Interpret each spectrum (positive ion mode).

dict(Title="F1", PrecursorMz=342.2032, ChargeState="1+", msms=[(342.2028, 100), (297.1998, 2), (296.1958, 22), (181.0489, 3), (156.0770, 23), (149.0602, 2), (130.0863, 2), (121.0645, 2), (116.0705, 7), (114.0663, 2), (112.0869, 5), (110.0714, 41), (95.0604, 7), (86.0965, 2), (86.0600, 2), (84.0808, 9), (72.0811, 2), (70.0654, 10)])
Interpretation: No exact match. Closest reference: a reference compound, CCCCCCCCC(=O)NC(Cc1c[nH]cn1)C(=O)O ([M+H]+ 296.1969), shifted by +46.0055 (+CH2O2). Ion C16H28N3O5+, neutral C16H27N3O5. Treat the relationship as a lead only. RT 0.7 min.
Peaks: m/z 342.2028 precursor | m/z 296.1958 C15H26N3O3+ loss of CH2O2 | m/z 156.0770 C6H10N3O2+ | m/z 130.0863 C6H12NO2+ | m/z 116.0705 C5H10NO2+ | m/z 112.0869 C5H10N3+ | m/z 110.0714 C5H8N3+ | m/z 95.0604 C5H7N2+ | m/z 86.0965 C5H12N+ | m/z 84.0808 C5H10N+ | m/z 72.0811 C4H10N+ | m/z 70.0654 C4H8N+

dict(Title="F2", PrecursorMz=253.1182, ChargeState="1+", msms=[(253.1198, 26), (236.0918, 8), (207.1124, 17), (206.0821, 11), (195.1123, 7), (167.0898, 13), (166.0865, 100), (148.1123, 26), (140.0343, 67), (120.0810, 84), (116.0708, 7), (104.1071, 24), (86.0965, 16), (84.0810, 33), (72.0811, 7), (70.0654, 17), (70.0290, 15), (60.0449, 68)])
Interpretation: C12H16N2O4, [M+H]+: Ser-phe or an isomer (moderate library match). NC(CO)C(=O)NC(Cc1ccccc1)C(=O)O. Class: Organic acids and derivatives / Carboxylic acids and derivatives. RT 0.8 min.
Peaks: m/z 253.1198 precursor | m/z 207.1124 C11H15N2O2+ loss of CH2O2 | m/z 195.1123 C10H15N2O2+ loss of C2H2O2 | m/z 166.0865 C9H12NO2+ loss of C3H5NO2 | m/z 120.0810 C8H10N+ | m/z 86.0965 C5H12N+ | m/z 84.0810 C5H10N+ | m/z 72.0811 C4H10N+ | m/z 70.0654 C4H8N+ | m/z 60.0449 C2H6NO+

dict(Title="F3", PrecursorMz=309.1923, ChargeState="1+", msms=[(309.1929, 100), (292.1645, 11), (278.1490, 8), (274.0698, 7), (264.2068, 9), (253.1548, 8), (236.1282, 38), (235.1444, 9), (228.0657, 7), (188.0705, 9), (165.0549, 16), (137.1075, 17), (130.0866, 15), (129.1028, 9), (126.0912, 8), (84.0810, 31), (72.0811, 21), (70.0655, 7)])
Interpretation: Best formula C15H24N4O3 as [M+H]+; not identified further. RT 0.8 min.
Peaks: m/z 309.1929 precursor | m/z 292.1645 C15H22N3O3+ loss of NH3 | m/z 278.1490 C14H20N3O3+ loss of CH5N | m/z 253.1548 C13H21N2O3+ loss of C2H4N2 | m/z 236.1282 C13H18NO3+ loss of C2H7N3 | m/z 235.1444 C13H19N2O2+ loss of C2H6N2O | m/z 165.0549 C9H9O3+ | m/z 137.1075 C8H13N2+ | m/z 130.0866 C6H12NO2+ | m/z 129.1028 C6H13N2O+ | m/z 126.0912 C7H12NO+ | m/z 84.0810 C5H10N+ | m/z 72.0811 C4H10N+ | m/z 70.0655 C4H8N+

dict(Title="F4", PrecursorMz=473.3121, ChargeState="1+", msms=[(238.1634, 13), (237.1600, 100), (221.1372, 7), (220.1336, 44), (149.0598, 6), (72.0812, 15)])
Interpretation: Composition C26H41N4O4+; not identified further. Estimated probability 0.91. RT 0.8 min.
Peaks: m/z 237.1600 C13H21N2O2+ | m/z 220.1336 C13H18NO2+ | m/z 149.0598 C9H9O2+ | m/z 72.0812 C4H10N+

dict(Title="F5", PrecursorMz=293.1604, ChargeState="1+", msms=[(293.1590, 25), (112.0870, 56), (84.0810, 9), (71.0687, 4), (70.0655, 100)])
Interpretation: Ion formula probably C14H21N4O3+. Estimated probability 0.58. RT 0.9 min.
Peaks: m/z 293.1590 precursor | m/z 112.0870 C5H10N3+ | m/z 84.0810 C5H10N+ | m/z 70.0655 C4H8N+

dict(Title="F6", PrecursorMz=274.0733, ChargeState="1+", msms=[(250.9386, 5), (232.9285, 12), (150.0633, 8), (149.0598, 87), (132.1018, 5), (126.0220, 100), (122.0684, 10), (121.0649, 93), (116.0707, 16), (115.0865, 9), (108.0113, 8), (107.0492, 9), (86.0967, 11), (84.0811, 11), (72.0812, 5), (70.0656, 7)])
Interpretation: C11H16NO5S+; most likely C11H15NO5S as [M+H]+. No structure assigned. Class: Fatty Acyls. Estimated probability 0.99. RT 0.9 min.
Candidates for C11H15NO5S [M+H]+, with the chance of each: O=C(CCc1cccc(O)c1)NCCS(=O)(=O)O (in silico): 19% | none of these: 81%
Peaks: m/z 149.0598 C9H9O2+ | m/z 126.0220 C2H8NO3S+ | m/z 121.0649 C8H9O+ | m/z 116.0707 C5H10NO2+ | m/z 108.0113 C2H6NO2S+ | m/z 107.0492 C7H7O+ | m/z 86.0967 C5H12N+ | m/z 84.0811 C5H10N+ | m/z 72.0812 C4H10N+ | m/z 70.0656 C4H8N+

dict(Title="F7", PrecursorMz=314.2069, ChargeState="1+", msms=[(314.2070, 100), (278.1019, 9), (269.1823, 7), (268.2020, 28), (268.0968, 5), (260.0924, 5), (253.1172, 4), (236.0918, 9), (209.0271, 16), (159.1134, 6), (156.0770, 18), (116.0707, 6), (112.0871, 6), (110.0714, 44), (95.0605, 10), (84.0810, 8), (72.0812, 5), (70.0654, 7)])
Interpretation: Composition C15H28N3O4+; not identified further. Estimated probability 0.95. RT 1.1 min.
Peaks: m/z 314.2070 precursor | m/z 268.2020 C14H26N3O2+ loss of CH2O2 | m/z 159.1134 C7H15N2O2+ | m/z 156.0770 C6H10N3O2+ | m/z 116.0707 C5H10NO2+ | m/z 112.0871 C5H10N3+ | m/z 110.0714 C5H8N3+ | m/z 95.0605 C5H7N2+ | m/z 84.0810 C5H10N+ | m/z 72.0812 C4H10N+ | m/z 70.0654 C4H8N+

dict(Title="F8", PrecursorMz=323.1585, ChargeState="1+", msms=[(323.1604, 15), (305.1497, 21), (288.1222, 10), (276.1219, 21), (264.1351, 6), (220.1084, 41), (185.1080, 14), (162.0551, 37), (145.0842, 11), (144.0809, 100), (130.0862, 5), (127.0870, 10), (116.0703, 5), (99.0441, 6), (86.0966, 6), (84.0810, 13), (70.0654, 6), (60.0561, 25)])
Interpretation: C16H23N2O5+; most likely C16H22N2O5 as [M+H]+. No structure assigned. Estimated probability 0.91. RT 1.1 min.
Peaks: m/z 323.1604 precursor | m/z 305.1497 C16H21N2O4+ loss of H2O | m/z 288.1222 C16H18NO4+ loss of H2O + NH3 | m/z 276.1219 C15H18NO4+ loss of CH5NO | m/z 220.1084 C13H16O3+• | m/z 185.1080 C12H13N2+ | m/z 162.0551 C9H8NO2+ | m/z 144.0809 C10H10N+ | m/z 130.0862 C6H12NO2+ | m/z 127.0870 C6H11N2O+ | m/z 116.0703 C5H10NO2+ | m/z 99.0441 C5H7O2+ | m/z 86.0966 C5H12N+ | m/z 84.0810 C5H10N+ | m/z 70.0654 C4H8N+

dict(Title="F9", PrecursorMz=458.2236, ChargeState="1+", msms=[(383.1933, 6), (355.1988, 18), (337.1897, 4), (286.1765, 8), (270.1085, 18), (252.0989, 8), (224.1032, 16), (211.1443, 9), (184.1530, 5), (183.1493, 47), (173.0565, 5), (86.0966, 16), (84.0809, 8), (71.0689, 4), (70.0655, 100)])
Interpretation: C19H32N5O8+; most likely C19H31N5O8 as [M+H]+. No structure assigned. Class: Polypeptides. Estimated probability 0.99. RT 1.2 min.
Peaks: m/z 383.1933 C17H27N4O6+ loss of C2H5NO2 | m/z 355.1988 C16H27N4O5+ | m/z 286.1765 C13H24N3O4+ | m/z 270.1085 C11H16N3O5+ | m/z 252.0989 C11H14N3O4+ | m/z 224.1032 C10H14N3O3+ | m/z 211.1443 C11H19N2O2+ | m/z 183.1493 C10H19N2O+ | m/z 173.0565 C6H9N2O4+ | m/z 86.0966 C5H12N+ | m/z 84.0809 C5H10N+ | m/z 70.0655 C4H8N+

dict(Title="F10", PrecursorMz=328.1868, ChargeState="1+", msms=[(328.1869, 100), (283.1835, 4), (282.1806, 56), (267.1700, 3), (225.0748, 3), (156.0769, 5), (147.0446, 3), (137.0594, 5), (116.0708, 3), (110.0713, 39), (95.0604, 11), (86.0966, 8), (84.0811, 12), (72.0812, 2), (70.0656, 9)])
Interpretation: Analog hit: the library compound | CCCCCCCCC(=O)NC(Cc1c[nH]cn1)C(=O)O | [M+H]+ | delta +31.9898 | +O2. Ion C15H26N3O5+, neutral C15H25N3O5. Treat the relationship as a lead only. RT 1.3 min.
Peaks: m/z 328.1869 precursor | m/z 282.1806 C14H24N3O3+ loss of CH2O2 | m/z 267.1700 C14H23N2O3+ loss of CH3NO2 | m/z 156.0769 C6H10N3O2+ | m/z 116.0708 C5H10NO2+ | m/z 110.0713 C5H8N3+ | m/z 95.0604 C5H7N2+ | m/z 86.0966 C5H12N+ | m/z 84.0811 C5H10N+ | m/z 72.0812 C4H10N+ | m/z 70.0656 C4H8N+

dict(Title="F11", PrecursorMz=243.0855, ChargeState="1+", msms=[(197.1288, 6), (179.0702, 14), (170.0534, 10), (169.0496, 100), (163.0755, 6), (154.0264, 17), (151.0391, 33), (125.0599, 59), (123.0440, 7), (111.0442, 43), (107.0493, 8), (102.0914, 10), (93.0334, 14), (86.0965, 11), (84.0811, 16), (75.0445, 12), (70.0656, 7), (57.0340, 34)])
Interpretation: C11H15O6+ fits the precursor and fragments; [M+H]+ of C11H14O6. Structure not assigned. RT 1.4 min.
Peaks: m/z 179.0702 C10H11O3+ loss of CH2O2 + H2O | m/z 169.0496 C8H9O4+ loss of C3H6O2 | m/z 163.0755 C10H11O2+ loss of CH4O4 | m/z 154.0264 C7H6O4+• | m/z 151.0391 C8H7O3+ loss of C3H8O3 | m/z 125.0599 C7H9O2+ | m/z 123.0440 C7H7O2+ | m/z 111.0442 C6H7O2+ | m/z 107.0493 C7H7O+ | m/z 93.0334 C6H5O+ | m/z 75.0445 C3H7O2+ | m/z 57.0340 C3H5O+

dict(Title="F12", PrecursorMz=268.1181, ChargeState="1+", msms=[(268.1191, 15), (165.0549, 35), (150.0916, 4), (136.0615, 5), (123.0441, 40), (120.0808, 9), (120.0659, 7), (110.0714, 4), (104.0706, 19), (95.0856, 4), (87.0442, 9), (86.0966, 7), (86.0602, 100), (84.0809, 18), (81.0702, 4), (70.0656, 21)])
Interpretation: C13H18NO5+; most likely C13H17NO5 as [M+H]+. No structure assigned. Class: Carboxylic acids and derivatives. Estimated probability 0.95. RT 1.4 min.
Candidates for C13H17NO5 [M+H]+, with the chance of each: O=C(O)CCCNC(=O)CCc1ccc(O)c(O)c1 (in silico): 22% | none of these: 78%
Peaks: m/z 268.1191 precursor | m/z 165.0549 C9H9O3+ | m/z 150.0916 C9H12NO+ | m/z 123.0441 C7H7O2+ | m/z 120.0808 C8H10N+ | m/z 120.0659 C4H10NO3+ | m/z 104.0706 C4H10NO2+ | m/z 95.0856 C7H11+ | m/z 87.0442 C4H7O2+ | m/z 86.0966 C5H12N+ | m/z 86.0602 C4H8NO+ | m/z 84.0809 C5H10N+ | m/z 81.0702 C6H9+ | m/z 70.0656 C4H8N+

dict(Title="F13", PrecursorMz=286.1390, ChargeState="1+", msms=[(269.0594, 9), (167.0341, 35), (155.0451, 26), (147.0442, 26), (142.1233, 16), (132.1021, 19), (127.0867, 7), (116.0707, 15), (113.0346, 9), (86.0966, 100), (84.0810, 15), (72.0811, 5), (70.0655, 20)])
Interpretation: Ion formula probably C12H20N3O5+. Estimated probability 0.53. RT 1.4 min.
Peaks: m/z 167.0341 C8H7O4+ | m/z 155.0451 C6H7N2O3+ | m/z 147.0442 C9H7O2+ | m/z 142.1233 C8H16NO+ | m/z 132.1021 C6H14NO2+ | m/z 127.0867 C6H11N2O+ | m/z 116.0707 C5H10NO2+ | m/z 113.0346 C4H5N2O2+ | m/z 86.0966 C5H12N+ | m/z 84.0810 C5H10N+ | m/z 72.0811 C4H10N+ | m/z 70.0655 C4H8N+

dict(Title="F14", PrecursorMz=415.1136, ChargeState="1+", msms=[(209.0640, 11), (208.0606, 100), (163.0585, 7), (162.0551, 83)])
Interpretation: Composition C20H19N2O8+; not identified further. Estimated probability 0.98. RT 1.5 min.
Peaks: m/z 208.0606 C10H10NO4+ | m/z 162.0551 C9H8NO2+

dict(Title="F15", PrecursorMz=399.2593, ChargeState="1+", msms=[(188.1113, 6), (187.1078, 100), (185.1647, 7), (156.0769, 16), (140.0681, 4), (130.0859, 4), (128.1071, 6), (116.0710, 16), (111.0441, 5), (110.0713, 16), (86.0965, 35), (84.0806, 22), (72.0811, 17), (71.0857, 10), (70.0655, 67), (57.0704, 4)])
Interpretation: C19H35N4O5+; most likely C19H34N4O5 as [M+H]+. No structure assigned. Class: Polypeptides. Estimated probability 0.95. RT 1.5 min.
Candidates for C19H34N4O5 [M+H]+, with the chance of each: CC(C)CC(N)C(=O)NC(C(=O)N1CCCC1C(=O)NC(C)C(=O)O)C(C)C (in silico): 6% | CCC(C)C(N)C(=O)NC(C(=O)N1CCCC1C(=O)NC(C)C(=O)O)C(C)C (in silico): 4% | CCC(C)C(NC(=O)C(N)C(C)C)C(=O)N1CCCC1C(=O)NC(C)C(=O)O (in silico): 4% | none of these: 86%
Peaks: m/z 187.1078 C8H15N2O3+ | m/z 185.1647 C10H21N2O+ | m/z 156.0769 C6H10N3O2+ | m/z 130.0859 C6H12NO2+ | m/z 128.1071 C7H14NO+ | m/z 116.0710 C5H10NO2+ | m/z 111.0441 C6H7O2+ | m/z 110.0713 C5H8N3+ | m/z 86.0965 C5H12N+ | m/z 84.0806 C5H10N+ | m/z 72.0811 C4H10N+ | m/z 71.0857 C5H11+ | m/z 70.0655 C4H8N+ | m/z 57.0704 C4H9+

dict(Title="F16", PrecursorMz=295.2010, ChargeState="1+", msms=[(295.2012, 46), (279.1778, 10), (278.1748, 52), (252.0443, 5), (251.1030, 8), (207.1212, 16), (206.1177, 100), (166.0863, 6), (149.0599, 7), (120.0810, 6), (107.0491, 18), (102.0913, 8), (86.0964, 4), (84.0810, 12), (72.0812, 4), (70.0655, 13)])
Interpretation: Composition C16H27N2O3+; not identified further. Estimated probability 0.99. RT 1.5 min.
Peaks: m/z 295.2012 precursor | m/z 278.1748 C16H24NO3+ loss of NH3 | m/z 206.1177 C12H16NO2+ loss of C4H11NO | m/z 166.0863 C9H12NO2+ | m/z 149.0599 C9H9O2+ | m/z 120.0810 C8H10N+ | m/z 107.0491 C7H7O+ | m/z 102.0913 C5H12NO+ | m/z 86.0964 C5H12N+ | m/z 84.0810 C5H10N+ | m/z 72.0812 C4H10N+ | m/z 70.0655 C4H8N+

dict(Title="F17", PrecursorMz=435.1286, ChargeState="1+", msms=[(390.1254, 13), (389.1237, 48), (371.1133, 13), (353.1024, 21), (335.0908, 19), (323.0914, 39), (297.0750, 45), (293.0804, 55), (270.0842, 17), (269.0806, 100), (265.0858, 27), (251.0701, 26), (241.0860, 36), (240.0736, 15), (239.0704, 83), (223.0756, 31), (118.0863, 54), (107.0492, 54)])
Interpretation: C21H23O10+; most likely C21H22O10 as [M+H]+. No structure assigned. Estimated probability 0.96. RT 1.6 min.
Candidates for C21H22O10 [M+H]+, with the chance of each: O=C1c2ccc(O)c(C3OC(CO)C(O)C(O)C3O)c2OC1(O)Cc1ccc(O)cc1: 24% | none of these: 76%
Peaks: m/z 389.1237 C20H21O8+ loss of CH2O2 | m/z 371.1133 C20H19O7+ loss of CH2O2 + H2O | m/z 353.1024 C20H17O6+ loss of CH6O4 | m/z 335.0908 C20H15O5+ | m/z 323.0914 C19H15O5+ | m/z 297.0750 C17H13O5+ | m/z 293.0804 C18H13O4+ | m/z 269.0806 C16H13O4+ | m/z 265.0858 C17H13O3+ | m/z 251.0701 C16H11O3+ | m/z 241.0860 C15H13O3+ | m/z 239.0704 C15H11O3+ | m/z 223.0756 C15H11O2+ | m/z 107.0492 C7H7O+

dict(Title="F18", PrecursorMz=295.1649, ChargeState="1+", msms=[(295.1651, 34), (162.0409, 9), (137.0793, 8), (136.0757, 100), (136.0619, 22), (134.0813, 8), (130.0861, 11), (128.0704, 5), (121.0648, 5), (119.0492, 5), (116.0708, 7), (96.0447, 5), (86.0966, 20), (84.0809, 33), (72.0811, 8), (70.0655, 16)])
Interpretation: Formula C15H22N2O4, ion [M+H]+. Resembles H-Tyr-Leu-OH (CC(C)CC(NC(=O)C(N)Cc1ccc(O)cc1)C(=O)O) but not peak for peak; possibly an isomer. Ambiguous: H-Tyr-Ile-OH (CCC(C)C(NC(=O)C(N)Cc1ccc(O)cc1)C(=O)O) fits too. Belongs to Carboxylic acids and derivatives. RT 1.7 min.
Peaks: m/z 295.1651 precursor | m/z 136.0757 C8H10NO+ | m/z 130.0861 C6H12NO2+ | m/z 121.0648 C8H9O+ | m/z 119.0492 C8H7O+ | m/z 86.0966 C5H12N+ | m/z 84.0809 C5H10N+ | m/z 72.0811 C4H10N+ | m/z 70.0655 C4H8N+

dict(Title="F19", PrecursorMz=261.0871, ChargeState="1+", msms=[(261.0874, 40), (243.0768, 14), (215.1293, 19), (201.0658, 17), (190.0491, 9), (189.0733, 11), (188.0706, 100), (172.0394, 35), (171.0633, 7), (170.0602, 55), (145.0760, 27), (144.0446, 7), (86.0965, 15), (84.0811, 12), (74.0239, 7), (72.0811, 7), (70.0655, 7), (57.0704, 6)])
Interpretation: C13H13N2O4+; most likely C13H12N2O4 as [M+H]+. No structure assigned. Estimated probability 0.82. RT 1.7 min.
Peaks: m/z 261.0874 precursor | m/z 243.0768 C13H11N2O3+ loss of H2O | m/z 201.0658 C11H9N2O2+ loss of C2H4O2 | m/z 190.0491 C10H8NO3+ loss of C3H5NO | m/z 188.0706 C11H10NO2+ loss of C2H3NO2 | m/z 172.0394 C10H6NO2+ loss of C3H7NO2 | m/z 170.0602 C11H8NO+ loss of C2H5NO3 | m/z 145.0760 C9H9N2+ | m/z 144.0446 C9H6NO+ | m/z 74.0239 C2H4NO2+ | m/z 70.0655 C4H8N+

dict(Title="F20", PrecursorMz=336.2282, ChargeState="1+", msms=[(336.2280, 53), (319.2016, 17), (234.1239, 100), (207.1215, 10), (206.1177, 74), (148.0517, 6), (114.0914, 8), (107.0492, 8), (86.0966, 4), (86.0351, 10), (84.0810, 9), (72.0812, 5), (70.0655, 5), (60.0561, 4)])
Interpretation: C18H30N3O3+; most likely C18H29N3O3 as [M+H]+. No structure assigned. Class: Phenols. Estimated probability 0.93. RT 1.7 min.
Candidates for C18H29N3O3 [M+H]+, with the chance of each: CC(=O)NCCCCNCCCNC(=O)CCc1ccc(O)cc1 (in silico): 20% | none of these: 80%
Peaks: m/z 336.2280 precursor | m/z 319.2016 C18H27N2O3+ loss of NH3 | m/z 234.1239 C12H16N3O2+ | m/z 206.1177 C12H16NO2+ | m/z 114.0914 C6H12NO+ | m/z 107.0492 C7H7O+ | m/z 86.0966 C5H12N+ | m/z 84.0810 C5H10N+ | m/z 72.0812 C4H10N+ | m/z 70.0655 C4H8N+

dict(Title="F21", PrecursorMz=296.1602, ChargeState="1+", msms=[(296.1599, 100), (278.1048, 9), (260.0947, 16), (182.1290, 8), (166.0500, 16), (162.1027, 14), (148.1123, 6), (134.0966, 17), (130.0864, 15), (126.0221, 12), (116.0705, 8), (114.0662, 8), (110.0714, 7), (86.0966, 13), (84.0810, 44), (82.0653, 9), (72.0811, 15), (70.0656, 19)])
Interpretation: Composition C14H22N3O4+; not identified further. Estimated probability 0.93. RT 1.9 min.
Candidates for C14H18N2O4 [M+NH4]+, with the chance of each: tyrosyl-proline, NC(Cc1ccc(O)cc1)C(=O)N1CCCC1C(=O)O: 14% | prolyltyrosine, O=C(O)C(Cc1ccc(O)cc1)NC(=O)C1CCCN1: 5% | none of these: 81%
Peaks: m/z 296.1599 precursor | m/z 182.1290 C9H16N3O+ | m/z 166.0500 C8H8NO3+ | m/z 162.1027 C9H12N3+ | m/z 148.1123 C10H14N+ | m/z 134.0966 C9H12N+ | m/z 130.0864 C6H12NO2+ | m/z 116.0705 C5H10NO2+ | m/z 114.0662 C4H8N3O+ | m/z 110.0714 C5H8N3+ | m/z 86.0966 C5H12N+ | m/z 84.0810 C5H10N+ | m/z 82.0653 C5H8N+ | m/z 72.0811 C4H10N+ | m/z 70.0656 C4H8N+

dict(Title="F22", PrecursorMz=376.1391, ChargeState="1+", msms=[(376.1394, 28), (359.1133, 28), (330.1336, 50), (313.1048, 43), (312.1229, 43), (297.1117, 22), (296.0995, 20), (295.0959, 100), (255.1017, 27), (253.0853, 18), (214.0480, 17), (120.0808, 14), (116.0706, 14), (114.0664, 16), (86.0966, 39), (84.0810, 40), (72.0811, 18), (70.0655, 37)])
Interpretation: Composition C19H22NO7+; not identified further. Estimated probability 0.98. RT 1.9 min.
Peaks: m/z 376.1394 precursor | m/z 359.1133 C19H19O7+ loss of NH3 | m/z 330.1336 C18H20NO5+ loss of CH2O2 | m/z 312.1229 C18H18NO4+ loss of CH2O2 + H2O | m/z 297.1117 C18H17O4+ loss of CH5NO3 | m/z 295.0959 C18H15O4+ loss of CH7NO3 | m/z 255.1017 C16H15O3+ | m/z 253.0853 C16H13O3+ | m/z 214.0480 C9H10O6+• | m/z 120.0808 C8H10N+ | m/z 116.0706 C5H10NO2+ | m/z 86.0966 C5H12N+ | m/z 84.0810 C5H10N+ | m/z 72.0811 C4H10N+ | m/z 70.0655 C4H8N+

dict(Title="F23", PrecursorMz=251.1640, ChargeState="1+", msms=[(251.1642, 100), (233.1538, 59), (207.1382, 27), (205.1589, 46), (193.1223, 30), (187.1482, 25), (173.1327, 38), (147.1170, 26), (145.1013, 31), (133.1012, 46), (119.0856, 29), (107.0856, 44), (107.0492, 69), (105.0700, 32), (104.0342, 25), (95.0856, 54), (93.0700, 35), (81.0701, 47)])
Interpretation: Level 3: related to the [M+H-H2O]+ ion of 5-hydroxyculmorin, CC1(C)C(O)CCC2(C)C3C(O)CC2(C)C(O)C31, with +O -H2 (+13.9793 Da). That gives C15H23O3+. The formula is firmer than the structure. RT 1.9 min.
Peaks: m/z 251.1642 precursor | m/z 233.1538 C15H21O2+ loss of H2O | m/z 205.1589 C14H21O+ loss of CH2O2 | m/z 173.1327 C13H17+ loss of C2H6O3 | m/z 147.1170 C11H15+ | m/z 145.1013 C11H13+ | m/z 133.1012 C10H13+ | m/z 119.0856 C9H11+ | m/z 107.0856 C8H11+ | m/z 107.0492 C7H7O+ | m/z 105.0700 C8H9+ | m/z 95.0856 C7H11+ | m/z 93.0700 C7H9+ | m/z 81.0701 C6H9+

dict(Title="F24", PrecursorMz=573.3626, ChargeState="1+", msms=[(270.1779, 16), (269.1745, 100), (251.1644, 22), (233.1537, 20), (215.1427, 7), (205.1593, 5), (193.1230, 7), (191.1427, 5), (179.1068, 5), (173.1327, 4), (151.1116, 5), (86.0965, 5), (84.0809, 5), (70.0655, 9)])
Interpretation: Composition C30H53O10+; not identified further. Estimated probability 0.95. RT 2.0 min.
Peaks: m/z 269.1745 C15H25O4+ | m/z 251.1644 C15H23O3+ | m/z 233.1537 C15H21O2+ | m/z 215.1427 C15H19O+ | m/z 205.1593 C14H21O+ | m/z 193.1230 C12H17O2+ | m/z 191.1427 C13H19O+ | m/z 179.1068 C11H15O2+ | m/z 173.1327 C13H17+ | m/z 151.1116 C10H15O+

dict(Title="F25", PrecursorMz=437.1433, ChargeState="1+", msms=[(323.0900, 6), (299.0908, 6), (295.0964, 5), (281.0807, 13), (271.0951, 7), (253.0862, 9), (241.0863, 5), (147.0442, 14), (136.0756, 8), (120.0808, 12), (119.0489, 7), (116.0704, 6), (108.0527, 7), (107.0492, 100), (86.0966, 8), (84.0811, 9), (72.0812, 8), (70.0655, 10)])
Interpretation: Tentative: Coatlin A (C21H24O10, [M+H]+), C1(O)C(O)C(CO)OC(c2c(O)ccc(C(=O)C(O)Cc3ccc(O)cc3)c2O)C1O, or a close isomer. The spectrum does not separate it from O=C(Cc1ccc(O)cc1)C(O)c1ccc(O)c(C2OC(CO)C(O)C(O)C2O)c1O. Compound class: Linear 1,3-diarylpropanoids. RT 2.0 min.
Peaks: m/z 323.0900 C19H15O5+ | m/z 299.0908 C17H15O5+ | m/z 295.0964 C18H15O4+ | m/z 271.0951 C16H15O4+ | m/z 253.0862 C16H13O3+ | m/z 241.0863 C15H13O3+ | m/z 147.0442 C9H7O2+ | m/z 119.0489 C8H7O+ | m/z 107.0492 C7H7O+

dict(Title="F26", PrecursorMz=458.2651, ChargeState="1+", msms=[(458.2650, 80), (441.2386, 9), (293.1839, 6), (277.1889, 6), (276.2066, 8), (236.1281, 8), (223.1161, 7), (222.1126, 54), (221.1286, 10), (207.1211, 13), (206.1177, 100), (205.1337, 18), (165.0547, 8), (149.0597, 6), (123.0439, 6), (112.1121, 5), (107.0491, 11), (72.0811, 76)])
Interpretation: C25H36N3O5+; most likely C25H35N3O5 as [M+H]+. No structure assigned. Class: Phenols. Estimated probability 0.99. RT 2.1 min.
Candidates for C25H35N3O5 [M+H]+, with the chance of each: NCCCCN(CCCNC(=O)CCc1ccc(O)cc1)C(=O)CCc1ccc(O)c(O)c1 (in silico): 10% | NCCCCN(CCCNC(=O)CCc1ccc(O)c(O)c1)C(=O)CCc1ccc(O)cc1 (in silico): 6% | none of these: 84%
Peaks: m/z 458.2650 precursor | m/z 441.2386 C25H33N2O5+ loss of NH3 | m/z 276.2066 C16H26N3O+ | m/z 236.1281 C13H18NO3+ | m/z 222.1126 C12H16NO3+ | m/z 221.1286 C12H17N2O2+ | m/z 206.1177 C12H16NO2+ | m/z 205.1337 C12H17N2O+ | m/z 165.0547 C9H9O3+ | m/z 149.0597 C9H9O2+ | m/z 123.0439 C7H7O2+ | m/z 112.1121 C7H14N+ | m/z 107.0491 C7H7O+ | m/z 72.0811 C4H10N+

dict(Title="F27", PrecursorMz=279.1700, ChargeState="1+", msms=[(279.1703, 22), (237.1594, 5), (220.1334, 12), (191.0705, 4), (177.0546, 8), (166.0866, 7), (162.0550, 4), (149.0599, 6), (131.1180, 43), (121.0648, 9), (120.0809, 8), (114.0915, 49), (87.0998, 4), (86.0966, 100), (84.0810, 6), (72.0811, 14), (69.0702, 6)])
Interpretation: C15H23N2O3+; most likely C15H22N2O3 as [M+H]+. No structure assigned. Class: Phenols. Estimated probability 0.96. RT 2.1 min.
Candidates for C15H22N2O3 [M+H]+, with the chance of each: CC(=O)NCCCCNC(=O)CCc1ccccc1O (in silico): 13% | CC(=O)NCCCCNC(=O)CCc1ccc(O)cc1 (in silico): 3% | none of these: 84%
Peaks: m/z 279.1703 precursor | m/z 237.1594 C13H21N2O2+ loss of C2H2O | m/z 220.1334 C13H18NO2+ loss of C2H5NO | m/z 191.0705 C11H11O3+ loss of C4H12N2 | m/z 177.0546 C10H9O3+ | m/z 166.0866 C9H12NO2+ | m/z 162.0550 C9H8NO2+ | m/z 149.0599 C9H9O2+ | m/z 131.1180 C6H15N2O+ | m/z 121.0648 C8H9O+ | m/z 120.0809 C8H10N+ | m/z 114.0915 C6H12NO+ | m/z 86.0966 C5H12N+ | m/z 84.0810 C5H10N+ | m/z 72.0811 C4H10N+ | m/z 69.0702 C5H9+

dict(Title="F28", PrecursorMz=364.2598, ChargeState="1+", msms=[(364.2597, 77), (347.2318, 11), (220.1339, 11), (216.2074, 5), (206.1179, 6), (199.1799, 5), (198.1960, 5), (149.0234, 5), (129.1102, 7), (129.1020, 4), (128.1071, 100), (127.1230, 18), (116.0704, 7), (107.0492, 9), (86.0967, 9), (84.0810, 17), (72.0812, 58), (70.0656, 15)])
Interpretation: C20H34N3O3+; most likely C20H33N3O3 as [M+H]+. No structure assigned. Estimated probability 0.71. RT 2.1 min.
Peaks: m/z 364.2597 precursor | m/z 347.2318 C20H31N2O3+ loss of NH3 | m/z 220.1339 C13H18NO2+ | m/z 216.2074 C11H26N3O+ | m/z 206.1179 C12H16NO2+ | m/z 199.1799 C11H23N2O+ | m/z 198.1960 C11H24N3+ | m/z 149.0234 C8H5O3+ | m/z 129.1020 C6H13N2O+ | m/z 128.1071 C7H14NO+ | m/z 127.1230 C7H15N2+ | m/z 116.0704 C5H10NO2+ | m/z 107.0492 C7H7O+ | m/z 86.0967 C5H12N+ | m/z 84.0810 C5H10N+ | m/z 72.0812 C4H10N+ | m/z 70.0656 C4H8N+

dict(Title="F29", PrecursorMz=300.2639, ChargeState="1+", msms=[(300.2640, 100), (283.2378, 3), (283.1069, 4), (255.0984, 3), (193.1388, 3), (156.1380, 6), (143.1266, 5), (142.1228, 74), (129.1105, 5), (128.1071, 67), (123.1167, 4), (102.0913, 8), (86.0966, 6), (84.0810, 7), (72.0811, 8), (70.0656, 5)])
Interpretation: Ion C16H34N3O2+; neutral C16H33N3O2, RDBE 2; structure open. RT 2.1 min.
Peaks: m/z 300.2640 precursor | m/z 283.2378 C16H31N2O2+ loss of NH3 | m/z 156.1380 C9H18NO+ | m/z 142.1228 C8H16NO+ | m/z 128.1071 C7H14NO+ | m/z 123.1167 C9H15+ | m/z 102.0913 C5H12NO+ | m/z 86.0966 C5H12N+ | m/z 84.0810 C5H10N+ | m/z 72.0811 C4H10N+ | m/z 70.0656 C4H8N+

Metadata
Organism: Mus musculus
Mass spectrometer: Q Exactive
Preparation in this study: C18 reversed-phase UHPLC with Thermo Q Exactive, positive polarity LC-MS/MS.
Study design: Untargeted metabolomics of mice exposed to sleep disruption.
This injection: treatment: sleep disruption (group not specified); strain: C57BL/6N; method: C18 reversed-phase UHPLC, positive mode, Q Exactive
Dataset: ONR MouseStudy
